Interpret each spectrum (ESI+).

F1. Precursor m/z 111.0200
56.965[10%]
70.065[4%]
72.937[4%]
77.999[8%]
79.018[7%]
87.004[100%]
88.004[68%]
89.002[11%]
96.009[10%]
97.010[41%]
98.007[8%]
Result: Unknown. tR 4.1 min.

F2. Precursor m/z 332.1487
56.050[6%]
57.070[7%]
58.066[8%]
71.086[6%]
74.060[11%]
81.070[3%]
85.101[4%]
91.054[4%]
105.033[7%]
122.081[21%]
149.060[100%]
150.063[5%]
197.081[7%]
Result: Ion formula C18H22NO5+; adduct and structure open. Likely class: Benzene and substituted derivatives. tR 4.1 min.
Peak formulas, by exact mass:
- 57.070 = C4H9+
- 71.086 = C5H11+
- 91.054 = C7H7+
- 105.033 = C7H5O+
- 149.060 = C9H9O2+
- 197.081 = C10H13O4+

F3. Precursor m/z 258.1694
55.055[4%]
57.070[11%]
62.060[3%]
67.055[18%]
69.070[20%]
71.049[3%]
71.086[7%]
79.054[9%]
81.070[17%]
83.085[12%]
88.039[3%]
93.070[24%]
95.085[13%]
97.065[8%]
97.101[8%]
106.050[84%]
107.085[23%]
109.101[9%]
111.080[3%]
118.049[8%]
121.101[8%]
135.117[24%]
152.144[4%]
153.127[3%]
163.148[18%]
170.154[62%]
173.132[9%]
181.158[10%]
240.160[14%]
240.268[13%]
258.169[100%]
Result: Ion formula C13H24NO4+; adduct and structure open. tR 4.0 min.
Peak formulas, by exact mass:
- 55.055 = C4H7+
- 57.070 = C4H9+
- 67.055 = C5H7+
- 69.070 = C5H9+
- 71.086 = C5H11+
- 79.054 = C6H7+
- 81.070 = C6H9+
- 83.085 = C6H11+
- 93.070 = C7H9+
- 95.085 = C7H11+
- 97.065 = C6H9O+
- 97.101 = C7H13+
- 106.050 = C3H8NO3+
- 107.085 = C8H11+
- 109.101 = C8H13+
- 118.049 = C4H8NO3+
- 121.101 = C9H13+
- 135.117 = C10H15+
- 152.144 = C10H18N+
- 163.148 = C12H19+
- 170.154 = C10H20NO+
- 181.158 = C12H21O+
- 240.160 = C13H22NO3+
- 258.169 = C13H24NO4+ precursor

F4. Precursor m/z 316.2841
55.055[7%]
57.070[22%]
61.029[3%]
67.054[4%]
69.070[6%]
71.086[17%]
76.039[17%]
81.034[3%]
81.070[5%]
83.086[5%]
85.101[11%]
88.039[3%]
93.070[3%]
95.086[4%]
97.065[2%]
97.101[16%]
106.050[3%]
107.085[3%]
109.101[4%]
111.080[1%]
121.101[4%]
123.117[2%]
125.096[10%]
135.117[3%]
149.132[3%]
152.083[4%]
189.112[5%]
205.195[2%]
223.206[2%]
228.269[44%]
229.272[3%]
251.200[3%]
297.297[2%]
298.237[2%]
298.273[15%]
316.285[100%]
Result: Ion formula C18H38NO3+; adduct and structure open. tR 4.2 min.
Peak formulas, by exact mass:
- 55.055 = C4H7+
- 57.070 = C4H9+
- 61.029 = C2H5O2+
- 67.054 = C5H7+
- 69.070 = C5H9+
- 71.086 = C5H11+
- 76.039 = C2H6NO2+
- 81.034 = C5H5O+
- 81.070 = C6H9+
- 83.086 = C6H11+
- 85.101 = C6H13+
- 88.039 = C3H6NO2+
- 93.070 = C7H9+
- 95.086 = C7H11+
- 97.101 = C7H13+
- 106.050 = C3H8NO3+
- 107.085 = C8H11+
- 109.101 = C8H13+
- 121.101 = C9H13+
- 125.096 = C8H13O+
- 135.117 = C10H15+
- 149.132 = C11H17+
- 205.195 = C15H25+
- 223.206 = C15H27O+
- 228.269 = C15H34N+
- 298.273 = C18H36NO2+
- 316.285 = C18H38NO3+ precursor

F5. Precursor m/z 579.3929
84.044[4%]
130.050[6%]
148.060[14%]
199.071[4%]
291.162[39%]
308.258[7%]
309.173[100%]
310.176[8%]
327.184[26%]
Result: Unassigned. tR 4.1 min.

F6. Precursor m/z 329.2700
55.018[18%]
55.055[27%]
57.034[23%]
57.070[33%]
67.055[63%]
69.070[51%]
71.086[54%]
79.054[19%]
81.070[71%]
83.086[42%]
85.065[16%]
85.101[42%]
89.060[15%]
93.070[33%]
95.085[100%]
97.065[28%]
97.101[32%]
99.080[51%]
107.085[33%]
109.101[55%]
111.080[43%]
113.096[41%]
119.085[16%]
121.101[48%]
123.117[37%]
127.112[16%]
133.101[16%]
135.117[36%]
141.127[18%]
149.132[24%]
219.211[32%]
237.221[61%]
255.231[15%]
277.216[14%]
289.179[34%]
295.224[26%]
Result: C19H37O4+; most likely C19H36O4 as [M+H]+. No structure assigned. tR 4.1 min.
Peak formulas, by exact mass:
- 55.018 = C3H3O+
- 55.055 = C4H7+
- 57.034 = C3H5O+
- 57.070 = C4H9+
- 67.055 = C5H7+
- 69.070 = C5H9+
- 71.086 = C5H11+
- 79.054 = C6H7+
- 81.070 = C6H9+
- 83.086 = C6H11+
- 85.065 = C5H9O+
- 85.101 = C6H13+
- 93.070 = C7H9+
- 95.085 = C7H11+
- 97.065 = C6H9O+
- 97.101 = C7H13+
- 99.080 = C6H11O+
- 107.085 = C8H11+
- 109.101 = C8H13+
- 111.080 = C7H11O+
- 113.096 = C7H13O+
- 119.085 = C9H11+
- 121.101 = C9H13+
- 123.117 = C9H15+
- 127.112 = C8H15O+
- 133.101 = C10H13+
- 135.117 = C10H15+
- 141.127 = C9H17O+
- 149.132 = C11H17+
- 219.211 = C16H27+
- 237.221 = C16H29O+
- 255.231 = C16H31O2+
- 277.216 = C18H29O2+

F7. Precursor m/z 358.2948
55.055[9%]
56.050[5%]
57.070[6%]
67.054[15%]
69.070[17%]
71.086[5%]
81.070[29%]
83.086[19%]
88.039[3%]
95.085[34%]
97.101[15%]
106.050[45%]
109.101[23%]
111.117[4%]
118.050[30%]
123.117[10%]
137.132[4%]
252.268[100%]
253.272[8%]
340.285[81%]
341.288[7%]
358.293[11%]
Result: Ion formula C20H40NO4+; adduct and structure open. tR 4.0 min.
Peak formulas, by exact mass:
- 55.055 = C4H7+
- 56.050 = C3H6N+
- 57.070 = C4H9+
- 67.054 = C5H7+
- 69.070 = C5H9+
- 71.086 = C5H11+
- 81.070 = C6H9+
- 83.086 = C6H11+
- 95.085 = C7H11+
- 97.101 = C7H13+
- 106.050 = C3H8NO3+
- 109.101 = C8H13+
- 111.117 = C8H15+
- 118.050 = C4H8NO3+
- 123.117 = C9H15+
- 252.268 = C17H34N+
- 340.285 = C20H38NO3+
- 358.293 = C20H40NO4+ precursor

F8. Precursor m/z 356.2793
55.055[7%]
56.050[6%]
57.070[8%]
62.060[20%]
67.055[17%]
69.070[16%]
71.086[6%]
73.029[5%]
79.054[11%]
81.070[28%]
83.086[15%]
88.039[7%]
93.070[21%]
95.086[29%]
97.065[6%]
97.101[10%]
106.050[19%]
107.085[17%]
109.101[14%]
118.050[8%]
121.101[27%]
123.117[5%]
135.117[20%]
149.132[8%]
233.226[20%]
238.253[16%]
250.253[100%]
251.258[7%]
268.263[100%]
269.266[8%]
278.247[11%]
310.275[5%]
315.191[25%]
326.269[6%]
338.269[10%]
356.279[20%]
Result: C20H38NO4+; most likely C20H37NO4 as [M+H]+. No structure assigned. tR 4.1 min.
Peak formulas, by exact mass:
- 55.055 = C4H7+
- 56.050 = C3H6N+
- 57.070 = C4H9+
- 62.060 = C2H8NO+
- 67.055 = C5H7+
- 69.070 = C5H9+
- 71.086 = C5H11+
- 73.029 = C3H5O2+
- 79.054 = C6H7+
- 81.070 = C6H9+
- 83.086 = C6H11+
- 88.039 = C3H6NO2+
- 93.070 = C7H9+
- 95.086 = C7H11+
- 97.065 = C6H9O+
- 97.101 = C7H13+
- 106.050 = C3H8NO3+
- 107.085 = C8H11+
- 109.101 = C8H13+
- 118.050 = C4H8NO3+
- 121.101 = C9H13+
- 123.117 = C9H15+
- 135.117 = C10H15+
- 149.132 = C11H17+
- 233.226 = C17H29+
- 238.253 = C16H32N+
- 250.253 = C17H32N+
- 268.263 = C17H34NO+
- 278.247 = C18H32NO+
- 310.275 = C19H36NO2+
- 326.269 = C19H36NO3+
- 338.269 = C20H36NO3+
- 356.279 = C20H38NO4+ precursor

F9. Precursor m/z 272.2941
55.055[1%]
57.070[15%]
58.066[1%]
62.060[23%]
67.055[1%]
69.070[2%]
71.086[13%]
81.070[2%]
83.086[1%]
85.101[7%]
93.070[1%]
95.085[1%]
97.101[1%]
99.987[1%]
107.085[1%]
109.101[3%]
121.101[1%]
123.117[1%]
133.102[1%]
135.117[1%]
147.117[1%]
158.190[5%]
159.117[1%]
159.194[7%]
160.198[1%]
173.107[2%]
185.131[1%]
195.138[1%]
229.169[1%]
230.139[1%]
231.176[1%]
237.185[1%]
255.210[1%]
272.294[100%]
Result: C17H38NO+; most likely C17H37NO as [M+H]+. No structure assigned. tR 4.1 min.
Peak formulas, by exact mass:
- 55.055 = C4H7+
- 57.070 = C4H9+
- 62.060 = C2H8NO+
- 67.055 = C5H7+
- 69.070 = C5H9+
- 71.086 = C5H11+
- 81.070 = C6H9+
- 85.101 = C6H13+
- 95.085 = C7H11+
- 109.101 = C8H13+
- 123.117 = C9H15+
- 158.190 = C10H24N+
- 272.294 = C17H38NO+ precursor

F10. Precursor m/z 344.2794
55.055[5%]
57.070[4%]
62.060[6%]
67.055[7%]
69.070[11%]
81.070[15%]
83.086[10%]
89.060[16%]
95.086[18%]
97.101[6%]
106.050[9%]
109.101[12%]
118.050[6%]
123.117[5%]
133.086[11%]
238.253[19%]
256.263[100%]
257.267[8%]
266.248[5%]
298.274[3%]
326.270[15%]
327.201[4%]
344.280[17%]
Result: Ion formula C19H38NO4+; adduct and structure open. tR 4.2 min.
Peak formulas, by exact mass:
- 55.055 = C4H7+
- 62.060 = C2H8NO+
- 67.055 = C5H7+
- 69.070 = C5H9+
- 81.070 = C6H9+
- 83.086 = C6H11+
- 95.086 = C7H11+
- 97.101 = C7H13+
- 106.050 = C3H8NO3+
- 109.101 = C8H13+
- 118.050 = C4H8NO3+
- 123.117 = C9H15+
- 238.253 = C16H32N+
- 256.263 = C16H34NO+
- 266.248 = C17H32NO+
- 326.270 = C19H36NO3+
- 344.280 = C19H38NO4+ precursor

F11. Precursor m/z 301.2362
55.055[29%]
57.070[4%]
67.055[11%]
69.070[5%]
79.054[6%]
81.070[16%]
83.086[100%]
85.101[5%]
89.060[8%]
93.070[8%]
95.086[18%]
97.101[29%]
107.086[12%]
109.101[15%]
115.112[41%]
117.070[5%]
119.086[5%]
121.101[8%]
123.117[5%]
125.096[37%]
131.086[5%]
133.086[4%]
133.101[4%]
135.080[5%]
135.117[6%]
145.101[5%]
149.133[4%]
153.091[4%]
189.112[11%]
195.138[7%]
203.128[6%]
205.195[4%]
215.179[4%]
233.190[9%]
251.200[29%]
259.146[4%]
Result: C17H33O4+; most likely C17H32O4 as [M+H]+. No structure assigned. tR 4.2 min.
Peak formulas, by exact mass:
- 55.055 = C4H7+
- 67.055 = C5H7+
- 69.070 = C5H9+
- 79.054 = C6H7+
- 81.070 = C6H9+
- 83.086 = C6H11+
- 85.101 = C6H13+
- 93.070 = C7H9+
- 95.086 = C7H11+
- 97.101 = C7H13+
- 107.086 = C8H11+
- 109.101 = C8H13+
- 115.112 = C7H15O+
- 117.070 = C9H9+
- 119.086 = C9H11+
- 121.101 = C9H13+
- 123.117 = C9H15+
- 125.096 = C8H13O+
- 131.086 = C10H11+
- 133.101 = C10H13+
- 135.080 = C9H11O+
- 135.117 = C10H15+
- 145.101 = C11H13+
- 189.112 = C9H17O4+
- 203.128 = C10H19O4+
- 215.179 = C16H23+
- 233.190 = C16H25O+
- 251.200 = C16H27O2+

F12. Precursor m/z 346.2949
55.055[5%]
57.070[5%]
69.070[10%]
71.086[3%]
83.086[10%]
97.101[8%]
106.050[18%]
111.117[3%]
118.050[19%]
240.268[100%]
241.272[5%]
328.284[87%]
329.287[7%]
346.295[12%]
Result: C19H40NO4+; most likely C19H39NO4 as [M+H]+. No structure assigned. tR 4.0 min.
Peak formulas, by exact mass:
- 55.055 = C4H7+
- 57.070 = C4H9+
- 69.070 = C5H9+
- 83.086 = C6H11+
- 97.101 = C7H13+
- 106.050 = C3H8NO3+
- 118.050 = C4H8NO3+
- 240.268 = C16H34N+
- 328.284 = C19H38NO3+
- 346.295 = C19H40NO4+ precursor

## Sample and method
Source given for the study: environmental samples
Acquired on: Q Exactive
Study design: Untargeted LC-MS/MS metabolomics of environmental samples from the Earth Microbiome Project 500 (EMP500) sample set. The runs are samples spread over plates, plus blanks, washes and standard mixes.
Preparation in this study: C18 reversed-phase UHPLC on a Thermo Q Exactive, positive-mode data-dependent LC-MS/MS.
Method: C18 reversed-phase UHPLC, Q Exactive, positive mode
Dataset: EMP 500 Metabolomics
